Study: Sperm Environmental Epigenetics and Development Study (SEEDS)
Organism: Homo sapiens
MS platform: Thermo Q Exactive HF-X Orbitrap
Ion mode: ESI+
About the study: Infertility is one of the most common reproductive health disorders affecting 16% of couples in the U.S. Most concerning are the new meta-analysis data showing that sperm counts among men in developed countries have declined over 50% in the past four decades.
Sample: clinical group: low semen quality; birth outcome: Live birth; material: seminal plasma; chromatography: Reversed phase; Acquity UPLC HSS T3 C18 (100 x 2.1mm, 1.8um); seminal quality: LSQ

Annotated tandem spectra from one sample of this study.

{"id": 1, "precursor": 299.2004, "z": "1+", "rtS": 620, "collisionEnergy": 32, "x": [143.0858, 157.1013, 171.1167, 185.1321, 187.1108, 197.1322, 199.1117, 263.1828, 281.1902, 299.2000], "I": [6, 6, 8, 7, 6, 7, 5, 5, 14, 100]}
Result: Ion formula C20H27O2+; adduct and structure open. (p = 1.00).
Fragment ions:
  299.2000: precursor
  281.1902: C20H25O+ loss of H2O
  199.1117: C14H15O+
  197.1322: C15H17+
  185.1321: C14H17+
  171.1167: C13H15+
  157.1013: C12H13+
  143.0858: C11H11+

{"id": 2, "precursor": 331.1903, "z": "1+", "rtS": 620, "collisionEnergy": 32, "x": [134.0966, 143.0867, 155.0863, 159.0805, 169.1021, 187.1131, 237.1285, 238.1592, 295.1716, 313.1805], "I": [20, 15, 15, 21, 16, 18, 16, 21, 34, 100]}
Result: Ion formula C20H27O4+; adduct and structure open. (p = 1.00).
Fragment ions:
  313.1805: C20H25O3+ loss of H2O
  237.1285: C17H17O+ loss of C3H10O3
  169.1021: C13H13+
  159.0805: C11H11O+
  155.0863: C12H11+
  143.0867: C11H11+

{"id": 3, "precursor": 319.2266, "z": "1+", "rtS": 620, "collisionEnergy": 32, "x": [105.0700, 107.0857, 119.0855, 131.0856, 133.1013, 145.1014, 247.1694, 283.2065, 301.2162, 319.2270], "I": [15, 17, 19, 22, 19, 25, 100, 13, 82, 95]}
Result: Ion formula C20H31O3+; adduct and structure open. (p = 1.00).
Fragment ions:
  319.2270: precursor
  301.2162: C20H29O2+ loss of H2O
  283.2065: C20H27O+ loss of 2 H2O
  247.1694: C16H23O2+ loss of C4H8O
  145.1014: C11H13+
  133.1013: C10H13+
  131.0856: C10H11+
  119.0855: C9H11+
  107.0857: C8H11+
  105.0700: C8H9+

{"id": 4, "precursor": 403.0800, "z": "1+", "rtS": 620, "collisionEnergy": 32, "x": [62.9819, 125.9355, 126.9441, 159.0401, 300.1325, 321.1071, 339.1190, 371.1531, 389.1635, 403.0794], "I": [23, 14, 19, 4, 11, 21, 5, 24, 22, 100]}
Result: Unknown.

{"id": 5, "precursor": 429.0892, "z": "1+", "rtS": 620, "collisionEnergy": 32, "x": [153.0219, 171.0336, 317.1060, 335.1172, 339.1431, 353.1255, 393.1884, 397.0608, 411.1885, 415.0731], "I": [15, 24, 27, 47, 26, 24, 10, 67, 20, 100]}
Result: No confident match or formula.

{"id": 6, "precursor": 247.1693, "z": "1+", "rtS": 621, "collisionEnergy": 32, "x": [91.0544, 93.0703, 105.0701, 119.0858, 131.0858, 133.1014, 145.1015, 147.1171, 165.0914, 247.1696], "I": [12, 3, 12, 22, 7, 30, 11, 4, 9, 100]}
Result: Ion formula C16H23O2+; adduct and structure open. (p = 1.00).
Fragment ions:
  247.1696: precursor
  165.0914: C10H13O2+ loss of C6H10
  147.1171: C11H15+
  145.1015: C11H13+
  133.1014: C10H13+
  131.0858: C10H11+
  119.0858: C9H11+
  105.0701: C8H9+
  93.0703: C7H9+
  91.0544: C7H7+

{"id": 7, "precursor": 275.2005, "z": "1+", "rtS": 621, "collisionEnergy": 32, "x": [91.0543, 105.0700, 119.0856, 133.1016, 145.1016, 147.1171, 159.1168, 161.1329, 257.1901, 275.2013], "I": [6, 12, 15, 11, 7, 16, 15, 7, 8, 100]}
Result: Ion formula C18H27O2+; adduct and structure open. Likely class: Fatty Acyls. (p = 1.00).
Fragment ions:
  275.2013: precursor
  257.1901: C18H25O+ loss of H2O
  161.1329: C12H17+
  159.1168: C12H15+
  147.1171: C11H15+
  145.1016: C11H13+
  133.1016: C10H13+
  119.0856: C9H11+
  105.0700: C8H9+
  91.0543: C7H7+

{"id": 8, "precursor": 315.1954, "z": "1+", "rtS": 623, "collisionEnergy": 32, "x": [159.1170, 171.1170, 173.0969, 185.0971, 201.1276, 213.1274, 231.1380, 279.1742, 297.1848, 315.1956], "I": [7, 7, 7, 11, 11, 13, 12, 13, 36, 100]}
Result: Ion formula C20H27O3+; adduct and structure open. (p = 1.00).
Fragment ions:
  315.1956: precursor
  297.1848: C20H25O2+ loss of H2O
  279.1742: C20H23O+ loss of 2 H2O
  231.1380: C15H19O2+ loss of C5H8O
  213.1274: C15H17O+
  201.1276: C14H17O+
  185.0971: C13H13O+
  173.0969: C12H13O+
  171.1170: C13H15+
  159.1170: C12H15+

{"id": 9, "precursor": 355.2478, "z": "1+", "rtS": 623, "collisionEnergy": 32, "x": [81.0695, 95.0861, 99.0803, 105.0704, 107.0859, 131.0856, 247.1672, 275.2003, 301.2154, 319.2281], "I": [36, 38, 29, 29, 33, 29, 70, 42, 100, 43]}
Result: Ion formula C20H35O5+; adduct and structure open. (p = 1.00).
Ranked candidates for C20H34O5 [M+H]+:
  CC1CCC2(CO)C(C(=O)O)=CCCC2C1(C)CCC(CO)CCO: 0.06
  dinoprost, CCCCCC(O)C=CC1C(O)CC(O)C1CC=CCCCC(=O)O: 0.05
  something else: 0.89
Fragment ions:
  319.2281: C20H31O3+ loss of 2 H2O
  301.2154: C20H29O2+ loss of 3 H2O
  275.2003: C18H27O2+ loss of C2H8O3
  131.0856: C10H11+
  107.0859: C8H11+
  105.0704: C8H9+
  99.0803: C6H11O+
  95.0861: C7H11+
  81.0695: C6H9+

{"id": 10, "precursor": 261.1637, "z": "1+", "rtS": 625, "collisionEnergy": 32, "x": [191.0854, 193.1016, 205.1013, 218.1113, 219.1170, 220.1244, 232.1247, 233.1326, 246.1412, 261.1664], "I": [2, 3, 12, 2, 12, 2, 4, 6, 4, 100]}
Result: Unknown.

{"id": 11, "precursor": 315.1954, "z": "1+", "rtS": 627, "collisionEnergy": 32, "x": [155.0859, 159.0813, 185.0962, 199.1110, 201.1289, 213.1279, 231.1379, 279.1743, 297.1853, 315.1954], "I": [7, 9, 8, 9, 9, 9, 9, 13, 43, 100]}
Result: Ion formula C20H27O3+; adduct and structure open. (p = 1.00).
Fragment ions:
  315.1954: precursor
  297.1853: C20H25O2+ loss of H2O
  279.1743: C20H23O+ loss of 2 H2O
  231.1379: C15H19O2+ loss of C5H8O
  213.1279: C15H17O+
  199.1110: C14H15O+
  185.0962: C13H13O+
  159.0813: C11H11O+
  155.0859: C12H11+

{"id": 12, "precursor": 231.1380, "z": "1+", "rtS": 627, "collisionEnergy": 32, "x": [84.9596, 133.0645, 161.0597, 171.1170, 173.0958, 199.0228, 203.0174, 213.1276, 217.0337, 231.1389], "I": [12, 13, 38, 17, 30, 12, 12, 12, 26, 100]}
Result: Ion formula C15H19O2+; adduct and structure open. (p = 0.99).
Fragment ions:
  231.1389: precursor
  213.1276: C15H17O+ loss of H2O
  173.0958: C12H13O+ loss of C3H6O
  171.1170: C13H15+ loss of C2H4O2
  161.0597: C10H9O2+ loss of C5H10
  133.0645: C9H9O+ loss of C6H10O

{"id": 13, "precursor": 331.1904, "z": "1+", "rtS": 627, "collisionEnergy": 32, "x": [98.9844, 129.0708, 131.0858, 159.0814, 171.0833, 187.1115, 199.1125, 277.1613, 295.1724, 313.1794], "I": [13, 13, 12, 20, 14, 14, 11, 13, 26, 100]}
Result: Ion formula C20H27O4+; adduct and structure open. (p = 0.96).
Fragment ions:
  313.1794: C20H25O3+ loss of H2O
  199.1125: C14H15O+
  187.1115: C13H15O+
  159.0814: C11H11O+
  131.0858: C10H11+
  129.0708: C10H9+

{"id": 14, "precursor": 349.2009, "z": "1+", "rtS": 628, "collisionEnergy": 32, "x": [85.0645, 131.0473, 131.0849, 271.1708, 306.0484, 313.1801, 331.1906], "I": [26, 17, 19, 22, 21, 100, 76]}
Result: Ion formula C20H29O5+; adduct and structure open. (p = 0.99).
Fragment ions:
  331.1906: C20H27O4+ loss of H2O
  313.1801: C20H25O3+ loss of 2 H2O
  131.0849: C10H11+
  85.0645: C5H9O+

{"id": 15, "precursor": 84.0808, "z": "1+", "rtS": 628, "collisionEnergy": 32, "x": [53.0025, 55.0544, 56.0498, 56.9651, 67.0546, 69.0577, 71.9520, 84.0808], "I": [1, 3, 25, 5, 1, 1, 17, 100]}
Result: Ion formula C5H10N+; adduct and structure open. (p = 1.00).
Ranked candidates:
  Prolinol, OCC1CCCN1 as [M+H-H2O]+: 0.19
  piperidin-3-ol, OC1CCCNC1 as [M+H-H2O]+: 0.10
  Tetrahydropyridine, C1=CNCCC1 as [M+H]+: 0.05
  something else: 0.66
Fragment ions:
  84.0808: precursor
  67.0546: C5H7+ loss of NH3
  56.0498: C3H6N+ loss of C2H4
  55.0544: C4H7+ loss of CH3N

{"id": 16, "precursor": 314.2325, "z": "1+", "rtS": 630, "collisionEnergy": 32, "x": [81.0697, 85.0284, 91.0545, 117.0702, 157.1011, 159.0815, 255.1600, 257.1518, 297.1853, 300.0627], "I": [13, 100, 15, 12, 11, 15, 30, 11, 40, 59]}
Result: Level 3: CAR 10:1 | C17H31NO4 | [M+H]+.
Fragment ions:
  255.1600: C14H23O4+ loss of C3H9N
  159.0815: C11H11O+
  157.1011: C12H13+
  117.0702: C9H9+
  91.0545: C7H7+
  85.0284: C4H5O2+
  81.0697: C6H9+

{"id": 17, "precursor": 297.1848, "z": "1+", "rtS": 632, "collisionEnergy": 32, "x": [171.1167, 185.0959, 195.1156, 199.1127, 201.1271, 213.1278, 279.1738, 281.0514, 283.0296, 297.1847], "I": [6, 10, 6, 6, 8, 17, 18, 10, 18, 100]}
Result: Ion formula C20H25O2+; adduct and structure open. (p = 1.00).
Fragment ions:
  297.1847: precursor
  279.1738: C20H23O+ loss of H2O
  213.1278: C15H17O+ loss of C5H8O
  201.1271: C14H17O+ loss of C6H8O
  199.1127: C14H15O+ loss of C6H10O
  185.0959: C13H13O+
  171.1167: C13H15+

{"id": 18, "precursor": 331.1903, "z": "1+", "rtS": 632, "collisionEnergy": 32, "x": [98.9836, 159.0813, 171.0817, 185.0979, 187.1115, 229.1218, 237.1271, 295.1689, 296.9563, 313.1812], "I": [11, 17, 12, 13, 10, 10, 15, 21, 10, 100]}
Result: Ion formula C20H27O4+; adduct and structure open. (p = 0.96).
Fragment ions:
  313.1812: C20H25O3+ loss of H2O
  295.1689: C20H23O2+ loss of 2 H2O
  237.1271: C17H17O+ loss of C3H10O3
  229.1218: C15H17O2+
  187.1115: C13H15O+
  159.0813: C11H11O+

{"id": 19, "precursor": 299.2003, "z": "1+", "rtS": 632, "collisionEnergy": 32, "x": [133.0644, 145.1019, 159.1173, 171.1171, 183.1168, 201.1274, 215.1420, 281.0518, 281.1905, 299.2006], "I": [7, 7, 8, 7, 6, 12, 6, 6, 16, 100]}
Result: Ion formula C20H27O2+; adduct and structure open. (p = 1.00).
Ranked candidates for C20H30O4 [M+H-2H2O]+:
  Prostaglandin J2, CCCCCC(O)C=CC1C(=O)C=CC1CC=CCCCC(=O)O: 0.12
  something else: 0.88
Fragment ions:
  299.2006: precursor
  281.1905: C20H25O+ loss of H2O
  201.1274: C14H17O+ loss of C6H10O
  183.1168: C14H15+
  171.1171: C13H15+
  159.1173: C12H15+
  145.1019: C11H13+
  133.0644: C9H9O+

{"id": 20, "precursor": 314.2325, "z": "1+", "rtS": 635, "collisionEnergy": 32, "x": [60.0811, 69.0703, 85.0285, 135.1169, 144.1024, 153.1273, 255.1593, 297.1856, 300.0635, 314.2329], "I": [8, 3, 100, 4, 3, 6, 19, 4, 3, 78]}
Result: [M+H]+ of CAR 10:1, C17H31NO4 (rule-based lipid annotation). The chain is known only by its carbons and double bonds.
Fragment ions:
  314.2329: precursor
  255.1593: C14H23O4+ loss of C3H9N
  153.1273: C10H17O+
  135.1169: C10H15+
  85.0285: C4H5O2+
  60.0811: C3H10N+

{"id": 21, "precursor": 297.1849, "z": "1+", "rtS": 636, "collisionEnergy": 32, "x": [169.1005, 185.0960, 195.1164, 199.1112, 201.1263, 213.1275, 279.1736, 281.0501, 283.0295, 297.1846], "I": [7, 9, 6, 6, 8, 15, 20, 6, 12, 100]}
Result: Ion formula C20H25O2+; adduct and structure open. (p = 1.00).
Fragment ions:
  297.1846: precursor
  279.1736: C20H23O+ loss of H2O
  213.1275: C15H17O+ loss of C5H8O
  199.1112: C14H15O+ loss of C6H10O
  195.1164: C15H15+
  185.0960: C13H13O+
  169.1005: C13H13+

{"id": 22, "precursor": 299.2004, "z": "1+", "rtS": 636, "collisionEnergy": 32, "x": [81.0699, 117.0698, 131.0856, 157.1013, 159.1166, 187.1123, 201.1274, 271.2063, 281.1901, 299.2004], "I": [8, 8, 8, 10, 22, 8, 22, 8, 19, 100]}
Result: Ion formula C20H27O2+; adduct and structure open. (p = 1.00).
Fragment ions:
  299.2004: precursor
  281.1901: C20H25O+ loss of H2O
  271.2063: C19H27O+ loss of CO
  201.1274: C14H17O+ loss of C6H10O
  187.1123: C13H15O+
  159.1166: C12H15+
  157.1013: C12H13+
  131.0856: C10H11+
  117.0698: C9H9+
  81.0699: C6H9+

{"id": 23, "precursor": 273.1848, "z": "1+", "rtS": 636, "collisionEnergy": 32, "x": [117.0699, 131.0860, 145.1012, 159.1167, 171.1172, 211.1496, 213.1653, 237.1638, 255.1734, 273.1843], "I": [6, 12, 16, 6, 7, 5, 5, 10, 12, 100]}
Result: Ion formula C18H25O2+; adduct and structure open. (p = 1.00).
Fragment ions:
  273.1843: precursor
  237.1638: C18H21+ loss of 2 H2O
  171.1172: C13H15+
  159.1167: C12H15+
  145.1012: C11H13+
  131.0860: C10H11+
  117.0699: C9H9+

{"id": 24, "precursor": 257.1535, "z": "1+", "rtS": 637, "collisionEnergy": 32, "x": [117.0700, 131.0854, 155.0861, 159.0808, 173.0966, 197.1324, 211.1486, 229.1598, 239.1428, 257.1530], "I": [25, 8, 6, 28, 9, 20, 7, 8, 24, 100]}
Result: Ion formula C17H21O2+; adduct and structure open. (p = 1.00).
Fragment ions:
  257.1530: precursor
  239.1428: C17H19O+ loss of H2O
  229.1598: C16H21O+ loss of CO
  211.1486: C16H19+ loss of CH2O2
  197.1324: C15H17+ loss of C2H4O2
  173.0966: C12H13O+ loss of C5H8O
  159.0808: C11H11O+ loss of C6H10O
  155.0861: C12H11+
  131.0854: C10H11+
  117.0700: C9H9+

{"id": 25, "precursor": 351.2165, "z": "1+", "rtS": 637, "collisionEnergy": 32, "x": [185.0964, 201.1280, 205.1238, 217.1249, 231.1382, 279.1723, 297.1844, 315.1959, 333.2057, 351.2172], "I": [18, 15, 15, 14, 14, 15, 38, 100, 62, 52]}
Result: Likely formula C20H30O5 ([M+H]+, ion C20H31O5+). (p = 0.77).
Ranked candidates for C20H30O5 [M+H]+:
  19-hydroxy-PGB2, CC(O)CCCC(O)C=CC1=C(CC=CCCCC(=O)O)C(=O)CC1: 0.12
  something else: 0.88
Fragment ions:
  351.2172: precursor
  333.2057: C20H29O4+ loss of H2O
  315.1959: C20H27O3+ loss of 2 H2O
  297.1844: C20H25O2+ loss of 3 H2O
  231.1382: C15H19O2+
  201.1280: C14H17O+
  185.0964: C13H13O+

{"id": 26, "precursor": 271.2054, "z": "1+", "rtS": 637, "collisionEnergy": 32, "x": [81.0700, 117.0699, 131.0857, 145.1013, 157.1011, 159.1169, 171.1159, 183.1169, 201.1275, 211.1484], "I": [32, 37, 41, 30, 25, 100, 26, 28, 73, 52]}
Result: Not annotated.

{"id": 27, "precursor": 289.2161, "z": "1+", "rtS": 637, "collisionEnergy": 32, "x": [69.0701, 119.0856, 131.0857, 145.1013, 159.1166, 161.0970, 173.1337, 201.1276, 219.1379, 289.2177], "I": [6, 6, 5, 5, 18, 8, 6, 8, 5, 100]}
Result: Ion formula C19H29O2+; adduct and structure open. (p = 1.00).
Fragment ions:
  289.2177: precursor
  219.1379: C14H19O2+ loss of C5H10
  201.1276: C14H17O+ loss of C5H12O
  161.0970: C11H13O+
  159.1166: C12H15+
  145.1013: C11H13+
  131.0857: C10H11+
  119.0856: C9H11+
  69.0701: C5H9+

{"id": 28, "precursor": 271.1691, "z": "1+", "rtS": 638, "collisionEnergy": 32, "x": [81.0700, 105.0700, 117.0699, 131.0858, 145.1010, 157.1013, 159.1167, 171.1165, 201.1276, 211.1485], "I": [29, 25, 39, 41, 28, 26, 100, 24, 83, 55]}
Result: Ion formula C18H23O2+; adduct and structure open. (p = 0.95).
Fragment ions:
  211.1485: C16H19+ loss of C2H4O2
  201.1276: C14H17O+ loss of C4H6O
  171.1165: C13H15+
  159.1167: C12H15+
  157.1013: C12H13+
  145.1010: C11H13+
  131.0858: C10H11+
  117.0699: C9H9+
  105.0700: C8H9+
  81.0700: C6H9+

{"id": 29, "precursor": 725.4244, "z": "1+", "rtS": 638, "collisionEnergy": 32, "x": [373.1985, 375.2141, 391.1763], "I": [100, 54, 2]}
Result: Unassigned.

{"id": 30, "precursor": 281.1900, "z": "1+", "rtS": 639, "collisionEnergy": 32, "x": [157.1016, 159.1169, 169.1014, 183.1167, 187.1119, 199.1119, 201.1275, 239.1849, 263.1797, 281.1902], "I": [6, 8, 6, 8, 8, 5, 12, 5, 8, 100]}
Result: Ion formula C20H25O+; adduct and structure open. (p = 0.97).
Fragment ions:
  281.1902: precursor
  263.1797: C20H23+ loss of H2O
  201.1275: C14H17O+ loss of C6H8
  199.1119: C14H15O+ loss of C6H10
  187.1119: C13H15O+ loss of C7H10
  183.1167: C14H15+ loss of C6H10O
  169.1014: C13H13+
  159.1169: C12H15+
  157.1016: C12H13+
